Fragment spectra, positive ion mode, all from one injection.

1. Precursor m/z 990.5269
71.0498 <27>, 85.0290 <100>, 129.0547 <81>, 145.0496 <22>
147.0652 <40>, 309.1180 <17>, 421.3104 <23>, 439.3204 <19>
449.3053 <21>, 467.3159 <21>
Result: Ion C48H80NO20+, likely [M+NH4]+ of C48H76O20; structure open. Confidence 0.98. Eluted at 5.6 min.
Peak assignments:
  71.0498 C4H7O+
  85.0290 C4H5O2+
  129.0547 C6H9O3+
  145.0496 C6H9O4+
  147.0652 C6H11O4+
  309.1180 C12H21O9+
  421.3104 C29H41O2+
  439.3204 C29H43O3+
  449.3053 C30H41O3+
  467.3159 C30H43O4+

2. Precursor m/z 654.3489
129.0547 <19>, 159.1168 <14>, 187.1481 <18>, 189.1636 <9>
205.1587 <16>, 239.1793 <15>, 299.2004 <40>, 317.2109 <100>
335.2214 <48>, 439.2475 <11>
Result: Ion C33H52NO12+, likely [M+NH4]+ of C33H48O12; structure open. Confidence 0.98. Eluted at 4.8 min.
Peak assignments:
  129.0547 C6H9O3+
  159.1168 C12H15+
  187.1481 C14H19+
  189.1636 C14H21+
  205.1587 C14H21O+
  239.1793 C18H23+
  299.2004 C20H27O2+
  317.2109 C20H29O3+
  335.2214 C20H31O4+

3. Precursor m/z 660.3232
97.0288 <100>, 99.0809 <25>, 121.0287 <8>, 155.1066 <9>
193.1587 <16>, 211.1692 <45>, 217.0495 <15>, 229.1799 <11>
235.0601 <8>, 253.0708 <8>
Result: Ion C31H50NO14+, likely [M+NH4]+ of C31H46O14; structure open. Confidence 0.99. Eluted at 4.7 min.
Peak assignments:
  97.0288 C5H5O2+
  99.0809 C6H11O+
  121.0287 C7H5O2+
  155.1066 C9H15O2+
  193.1587 C13H21O+
  211.1692 C13H23O2+
  217.0495 C12H9O4+
  229.1799 C13H25O3+
  235.0601 C12H11O5+
  253.0708 C12H13O6+
Candidates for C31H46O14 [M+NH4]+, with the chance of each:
  CC(O)C=CC1(O)C(C)CC(OC2OC(CO)C(O)C(O)C2OC2OCC(O)(COC(=O)c3ccc(O)cc3)C2O)CC1(C)C (0.10)
  CC(CCC1(O)C(C)CC(=O)CC1(C)C)OC1OC(COC2OCC(O)(COC(=O)c3ccc(O)cc3)C2O)C(O)C(O)C1O (in silico) (0.03)
  something else (0.87)

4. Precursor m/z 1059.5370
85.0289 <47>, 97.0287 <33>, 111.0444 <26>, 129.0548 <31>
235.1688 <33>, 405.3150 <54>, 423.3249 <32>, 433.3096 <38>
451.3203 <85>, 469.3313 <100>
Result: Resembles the [M+H-H2O]+ spectrum of a known compound (CC1OC(OC2C(O)COC(OC3C(C)OC(OC4C(OC(=O)C56CCC(C)(C)CC5C5=CCC7C8(C)CC(O)C(O)C(C)(CO)C8C(O)CC7(C)C5(C)CC6)OCC(O)C4O)C(O)C3O)C2O)C(O)C(O)C1O, m/z 1043.5421); the precursor differs by +O. That gives C52H83O22+. Reads as an extra oxygen (hydroxylated or oxidized form). The scaffold is a hypothesis. Eluted at 5.5 min.
Peak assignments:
  85.0289 C4H5O2+
  97.0287 C5H5O2+
  111.0444 C6H7O2+
  129.0548 C6H9O3+
  235.1688 C15H23O2+
  405.3150 C29H41O+
  433.3096 C30H41O2+
  451.3203 C30H43O3+
  469.3313 C30H45O4+

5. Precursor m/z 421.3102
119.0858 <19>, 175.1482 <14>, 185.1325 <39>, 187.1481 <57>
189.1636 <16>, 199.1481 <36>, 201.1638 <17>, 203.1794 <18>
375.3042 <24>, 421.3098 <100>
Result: The ion is C29H41O2+. Confidence 1.00. Eluted at 5.4 min.
Peak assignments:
  119.0858 C9H11+
  175.1482 C13H19+
  185.1325 C14H17+
  187.1481 C14H19+
  189.1636 C14H21+
  199.1481 C15H19+
  201.1638 C15H21+
  203.1794 C15H23+
  375.3042 C28H39+ (CH2O2 lost)
  421.3098 C29H41O2+ precursor

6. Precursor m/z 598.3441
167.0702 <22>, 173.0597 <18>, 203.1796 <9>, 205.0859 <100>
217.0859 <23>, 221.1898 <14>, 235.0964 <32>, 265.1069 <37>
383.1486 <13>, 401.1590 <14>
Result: Ion C27H52NO13+, likely [M+NH4]+ of C27H48O13; structure open. Confidence 0.99. Eluted at 4.7 min.
Peak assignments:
  167.0702 C9H11O3+
  173.0597 C11H9O2+
  203.1796 C15H23+
  205.0859 C12H13O3+
  217.0859 C13H13O3+
  221.1898 C15H25O+
  235.0964 C13H15O4+
  265.1069 C14H17O5+

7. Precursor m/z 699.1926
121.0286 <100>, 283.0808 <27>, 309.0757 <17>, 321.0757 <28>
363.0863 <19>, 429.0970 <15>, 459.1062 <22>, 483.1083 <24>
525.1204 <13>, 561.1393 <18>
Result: Ion C34H35O16+, likely [M+H]+ of C34H34O16; structure open. Class: Flavonoids. Confidence 0.97. Eluted at 4.7 min.
Peak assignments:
  121.0286 C7H5O2+
  283.0808 C13H15O7+
  309.0757 C18H13O5+
  321.0757 C19H13O5+
  363.0863 C21H15O6+
  429.0970 C25H17O7+
  561.1393 C30H25O11+ (C4H10O5 lost)
Candidates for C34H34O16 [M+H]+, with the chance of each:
  O=C(OC1C(c2c(O)c(C3OC(CO)C(O)C(O)C3O)c(O)c3c(=O)cc(-c4ccccc4)oc23)OC(CO)C(O)C1O)c1ccc(O)cc1 (in silico) (0.11)
  O=C(OC1C(c2c(O)c(C3OC(CO)C(O)C(O)C3O)c3oc(-c4ccccc4)cc(=O)c3c2O)OC(CO)C(O)C1O)c1ccc(O)cc1 (in silico) (0.03)
  something else (0.86)

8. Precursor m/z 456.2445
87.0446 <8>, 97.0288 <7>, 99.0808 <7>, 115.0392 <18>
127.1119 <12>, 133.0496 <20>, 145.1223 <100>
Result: Ion C19H38NO11+, likely [M+NH4]+ of C19H34O11; structure open. Class: Fatty Acyls. Confidence 0.99. Eluted at 4.6 min.
Peak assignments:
  87.0446 C4H7O2+
  97.0288 C5H5O2+
  99.0808 C6H11O+
  115.0392 C5H7O3+
  127.1119 C8H15O+
  133.0496 C5H9O4+
  145.1223 C8H17O2+
Candidates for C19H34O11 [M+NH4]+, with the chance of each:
  CCCCCC(=O)CCOC1OC(COC2OCC(O)(CO)C2O)C(O)C(O)C1O (in silico) (0.09)
  CCCCCC(=O)CCOC1OC(CO)C(O)C(O)C1OC1OCC(O)(CO)C1O (in silico) (0.03)
  something else (0.88)

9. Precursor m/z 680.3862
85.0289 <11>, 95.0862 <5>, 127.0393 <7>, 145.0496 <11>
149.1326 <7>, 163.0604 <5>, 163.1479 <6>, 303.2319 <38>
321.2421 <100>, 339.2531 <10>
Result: Ion C32H58NO14+, likely [M+NH4]+ of C32H54O14; structure open. Class: Prenol lipids. Confidence 0.99. Eluted at 5.0 min.
Peak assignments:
  85.0289 C4H5O2+
  95.0862 C7H11+
  127.0393 C6H7O3+
  145.0496 C6H9O4+
  149.1326 C11H17+
  163.0604 C6H11O5+
  163.1479 C12H19+
  303.2319 C20H31O2+
  321.2421 C20H33O3+
  339.2531 C20H35O4+

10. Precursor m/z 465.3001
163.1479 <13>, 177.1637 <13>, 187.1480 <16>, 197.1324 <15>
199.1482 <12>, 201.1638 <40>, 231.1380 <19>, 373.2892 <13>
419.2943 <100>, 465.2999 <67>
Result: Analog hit: Dysolenticin B | CC(C)=CC1C=C(C2CCC3(C)C4=CCC5C(C)(C)C(=O)CCC5(C)C4CCC23C)C(=O)O1 | [M+H]+ | delta +13.9793 | +O -H2. Likely C30H40O4, observed as [M+H]+. Suggests CH2 oxidized to a carbonyl. The formula is firmer than the structure. Eluted at 5.4 min.
Peak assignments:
  163.1479 C12H19+
  177.1637 C13H21+
  187.1480 C14H19+
  197.1324 C15H17+
  199.1482 C15H19+
  201.1638 C15H21+
  231.1380 C15H19O2+
  419.2943 C29H39O2+ (CH2O2 lost)
  465.2999 C30H41O4+ precursor

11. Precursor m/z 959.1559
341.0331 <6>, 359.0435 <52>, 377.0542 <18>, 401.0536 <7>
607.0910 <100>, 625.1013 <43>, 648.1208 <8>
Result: No annotation. Eluted at 5.8 min.

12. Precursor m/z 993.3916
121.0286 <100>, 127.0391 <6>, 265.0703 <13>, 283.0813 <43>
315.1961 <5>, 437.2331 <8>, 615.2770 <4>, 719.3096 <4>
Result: Unknown. Eluted at 4.5 min.

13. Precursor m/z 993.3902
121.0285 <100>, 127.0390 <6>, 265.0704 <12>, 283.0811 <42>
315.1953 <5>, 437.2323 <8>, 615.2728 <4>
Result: Not annotated. Eluted at 4.6 min.

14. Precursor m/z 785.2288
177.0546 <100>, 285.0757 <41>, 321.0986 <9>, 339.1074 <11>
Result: The ion is C38H41O18+. Confidence 0.99. Eluted at 5.3 min.
Peak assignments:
  177.0546 C10H9O3+
  285.0757 C16H13O5+
  321.0986 C16H17O7+
  339.1074 C16H19O8+

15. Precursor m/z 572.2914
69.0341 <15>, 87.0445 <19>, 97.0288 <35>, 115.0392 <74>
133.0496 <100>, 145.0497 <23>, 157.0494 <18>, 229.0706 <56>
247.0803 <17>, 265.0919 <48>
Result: Ion C24H46NO14+, likely [M+NH4]+ of C24H42O14; structure open. Confidence 0.97. Eluted at 5.2 min.
Peak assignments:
  69.0341 C4H5O+
  87.0445 C4H7O2+
  97.0288 C5H5O2+
  115.0392 C5H7O3+
  133.0496 C5H9O4+
  145.0497 C6H9O4+
  157.0494 C7H9O4+
  229.0706 C10H13O6+
  265.0919 C10H17O8+

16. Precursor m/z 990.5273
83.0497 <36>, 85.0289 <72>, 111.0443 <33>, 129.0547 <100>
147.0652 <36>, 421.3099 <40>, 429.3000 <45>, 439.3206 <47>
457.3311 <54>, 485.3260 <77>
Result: Ion C48H80NO20+, likely [M+NH4]+ of C48H76O20; structure open. Confidence 0.97. Eluted at 5.1 min.
Peak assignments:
  83.0497 C5H7O+
  85.0289 C4H5O2+
  111.0443 C6H7O2+
  129.0547 C6H9O3+
  147.0652 C6H11O4+
  421.3099 C29H41O2+
  429.3000 C27H41O4+
  439.3206 C29H43O3+
  457.3311 C29H45O4+
  485.3260 C30H45O5+

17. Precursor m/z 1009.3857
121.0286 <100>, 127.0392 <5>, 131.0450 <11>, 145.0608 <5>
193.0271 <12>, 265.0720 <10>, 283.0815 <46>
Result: Unassigned. Eluted at 4.7 min.

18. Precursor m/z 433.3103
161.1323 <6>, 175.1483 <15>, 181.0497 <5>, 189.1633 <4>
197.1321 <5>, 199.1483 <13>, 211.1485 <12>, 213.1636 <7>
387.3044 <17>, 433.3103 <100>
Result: The ion is C30H41O2+. Confidence 0.99. Eluted at 4.8 min.
Peak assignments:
  161.1323 C12H17+
  175.1483 C13H19+
  189.1633 C14H21+
  197.1321 C15H17+
  199.1483 C15H19+
  211.1485 C16H19+
  213.1636 C16H21+
  387.3044 C29H39+ (CH2O2 lost)
  433.3103 C30H41O2+ precursor

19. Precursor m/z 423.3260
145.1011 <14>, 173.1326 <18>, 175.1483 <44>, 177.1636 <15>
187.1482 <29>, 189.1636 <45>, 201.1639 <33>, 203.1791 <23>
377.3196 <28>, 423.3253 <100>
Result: The ion is C29H43O2+. May be an in-source fragment. Confidence 1.00. Eluted at 5.2 min.
Peak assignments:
  145.1011 C11H13+
  173.1326 C13H17+
  175.1483 C13H19+
  177.1636 C13H21+
  187.1482 C14H19+
  189.1636 C14H21+
  201.1639 C15H21+
  203.1791 C15H23+
  423.3253 C29H43O2+ precursor

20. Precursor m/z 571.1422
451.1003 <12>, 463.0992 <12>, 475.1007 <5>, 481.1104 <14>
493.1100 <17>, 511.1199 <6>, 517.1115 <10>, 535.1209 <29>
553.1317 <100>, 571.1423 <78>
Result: [M+Na]+ of C26H28O13. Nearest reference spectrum Chrysin 6-C-glucoside 8-C-arabinoside, O=c1cc(-c2ccccc2)oc2c(C3OCC(O)C(O)C3O)c(O)c(C3OC(CO)C(O)C(O)C3O)c(O)c12; the fit is partial, so an isomer is as likely. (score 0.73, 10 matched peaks). Eluted at 4.5 min.
Peak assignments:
  451.1003 C22H20NaO9+ (C4H8O4 lost)
  481.1104 C23H22NaO10+ (C3H6O3 lost)
  553.1317 C26H26NaO12+ (H2O lost)
  571.1423 C26H28NaO13+ precursor

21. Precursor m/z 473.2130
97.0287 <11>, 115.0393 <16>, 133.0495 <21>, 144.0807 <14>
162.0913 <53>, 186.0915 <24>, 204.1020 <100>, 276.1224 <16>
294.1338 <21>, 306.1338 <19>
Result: Ion C21H33N2O10+, likely [M+NH4]+ of C21H29NO10; structure open. Confidence 0.94. Eluted at 4.4 min.
Peak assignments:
  97.0287 C5H5O2+
  115.0393 C5H7O3+
  133.0495 C5H9O4+
  144.0807 C10H10N+
  162.0913 C10H12NO+
  186.0915 C12H12NO+
  204.1020 C12H14NO2+
  294.1338 C15H20NO5+ (C6H13NO5 lost)
  306.1338 C16H20NO5+ (C5H13NO5 lost)

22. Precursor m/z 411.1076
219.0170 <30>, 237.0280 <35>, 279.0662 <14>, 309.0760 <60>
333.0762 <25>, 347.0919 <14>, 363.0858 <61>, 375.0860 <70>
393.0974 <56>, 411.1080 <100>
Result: The ion is C22H19O8+. Confidence 0.99. Eluted at 4.4 min.
Peak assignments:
  279.0662 C17H11O4+ (C5H8O4 lost)
  309.0760 C18H13O5+ (C4H6O3 lost)
  333.0762 C20H13O5+ (C2H6O3 lost)
  347.0919 C21H15O5+ (CH2O2 + H2O lost)
  363.0858 C21H15O6+ (CH4O2 lost)
  375.0860 C22H15O6+ (2 H2O lost)
  393.0974 C22H17O7+ (H2O lost)
  411.1080 C22H19O8+ precursor

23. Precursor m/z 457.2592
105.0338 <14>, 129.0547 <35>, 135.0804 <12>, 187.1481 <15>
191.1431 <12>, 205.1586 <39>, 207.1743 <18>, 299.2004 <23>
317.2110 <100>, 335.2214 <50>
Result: The ion is C27H37O6+. Confidence 0.99. Eluted at 4.8 min.
Peak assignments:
  105.0338 C7H5O+
  129.0547 C6H9O3+
  135.0804 C9H11O+
  187.1481 C14H19+
  191.1431 C13H19O+
  205.1586 C14H21O+
  207.1743 C14H23O+
  299.2004 C20H27O2+ (C7H10O4 lost)
  317.2110 C20H29O3+ (C7H8O3 lost)
  335.2214 C20H31O4+ (C7H6O2 lost)

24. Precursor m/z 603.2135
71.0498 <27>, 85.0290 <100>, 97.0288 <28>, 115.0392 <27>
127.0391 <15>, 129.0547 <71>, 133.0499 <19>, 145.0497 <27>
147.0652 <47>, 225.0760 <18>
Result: The ion is C23H39O18+. Class: Organooxygen compounds. Confidence 0.98. Eluted at 5.4 min.
Peak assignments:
  71.0498 C4H7O+
  85.0290 C4H5O2+
  97.0288 C5H5O2+
  115.0392 C5H7O3+
  127.0391 C6H7O3+
  129.0547 C6H9O3+
  133.0499 C5H9O4+
  145.0497 C6H9O4+
  147.0652 C6H11O4+
  225.0760 C11H13O5+

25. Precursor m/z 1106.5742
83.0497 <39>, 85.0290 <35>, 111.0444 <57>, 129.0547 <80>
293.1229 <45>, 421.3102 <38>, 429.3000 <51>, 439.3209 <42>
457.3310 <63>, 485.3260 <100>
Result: Ion C53H88NO23+, likely [M+NH4]+ of C53H84O23; structure open. Confidence 0.99. Eluted at 5.1 min.
Peak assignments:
  83.0497 C5H7O+
  85.0290 C4H5O2+
  111.0444 C6H7O2+
  129.0547 C6H9O3+
  293.1229 C12H21O8+
  421.3102 C29H41O2+
  429.3000 C27H41O4+
  439.3209 C29H43O3+
  457.3310 C29H45O4+
  485.3260 C30H45O5+

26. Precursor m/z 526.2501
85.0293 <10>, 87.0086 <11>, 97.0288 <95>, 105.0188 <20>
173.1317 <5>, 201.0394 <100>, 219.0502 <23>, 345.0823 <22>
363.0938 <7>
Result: Ion C22H40NO13+, likely [M+NH4]+ of C22H36O13; structure open. Confidence 0.97. Eluted at 5.5 min.
Peak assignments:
  85.0293 C4H5O2+
  87.0086 C3H3O3+
  97.0288 C5H5O2+
  105.0188 C3H5O4+
  201.0394 C8H9O6+
  219.0502 C8H11O7+

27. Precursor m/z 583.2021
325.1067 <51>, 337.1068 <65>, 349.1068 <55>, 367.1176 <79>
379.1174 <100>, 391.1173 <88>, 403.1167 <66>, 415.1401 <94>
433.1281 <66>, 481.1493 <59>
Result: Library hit: 1-[2,4,6-Trihydroxy-3,5-bis(beta-D-glucopyranosyl)phenyl]-3-phenyl-1-propanone; C27H34O14; [M+H]+; O=C(CCc1ccccc1)c1c(O)c(C2OC(CO)C(O)C(O)C2O)c(O)c(C2OC(CO)C(O)C(O)C2O)c1O. Eluted at 5.1 min.
Peak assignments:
  325.1067 C19H17O5+
  415.1401 C22H23O8+ (C5H12O6 lost)
  433.1281 C25H21O7+ (C2H14O7 lost)
  481.1493 C26H25O9+ (CH10O5 lost)

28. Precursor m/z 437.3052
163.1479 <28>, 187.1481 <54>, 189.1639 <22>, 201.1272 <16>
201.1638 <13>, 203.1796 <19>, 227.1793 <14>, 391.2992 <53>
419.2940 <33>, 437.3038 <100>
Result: The ion is C29H41O3+. Confidence 1.00. Eluted at 5.4 min.
Peak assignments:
  163.1479 C12H19+
  187.1481 C14H19+
  189.1639 C14H21+
  201.1272 C14H17O+
  201.1638 C15H21+
  203.1796 C15H23+
  227.1793 C17H23+
  391.2992 C28H39O+ (CH2O2 lost)
  419.2940 C29H39O2+ (H2O lost)
  437.3038 C29H41O3+ precursor

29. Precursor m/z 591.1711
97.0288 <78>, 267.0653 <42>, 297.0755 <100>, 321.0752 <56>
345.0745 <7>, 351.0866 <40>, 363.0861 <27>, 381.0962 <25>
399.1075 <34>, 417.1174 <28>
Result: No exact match. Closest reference: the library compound, O=c1c(-c2ccc(OC3OC(CO)C(O)C(O)C3O)cc2)coc2c(C3OC(CO)C(O)C(O)C3O)c(O)ccc12 ([M+H]+ 579.1708), shifted by +12.0000 (+C). So [M+H]+ of C28H30O14. The formula is firmer than the structure. Eluted at 5.3 min.
Peak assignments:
  97.0288 C5H5O2+
  267.0653 C16H11O4+
  297.0755 C17H13O5+
  351.0866 C20H15O6+
  363.0861 C21H15O6+
  399.1075 C21H19O8+ (C7H12O6 lost)
  417.1174 C21H21O9+ (C7H10O5 lost)

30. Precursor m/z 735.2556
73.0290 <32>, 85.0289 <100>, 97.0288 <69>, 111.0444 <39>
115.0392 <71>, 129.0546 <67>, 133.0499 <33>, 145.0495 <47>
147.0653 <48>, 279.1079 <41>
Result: The ion is C28H47O22+. Confidence 0.98. Eluted at 5.4 min.
Peak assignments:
  73.0290 C3H5O2+
  85.0289 C4H5O2+
  97.0288 C5H5O2+
  111.0444 C6H7O2+
  115.0392 C5H7O3+
  129.0546 C6H9O3+
  133.0499 C5H9O4+
  145.0495 C6H9O4+
  147.0653 C6H11O4+
  279.1079 C11H19O8+

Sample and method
Source: Holmskioldia sanguinea
MS platform: Orbitrap Fusion
Material: leaf
Setting: botanical garden, adult live plants
Data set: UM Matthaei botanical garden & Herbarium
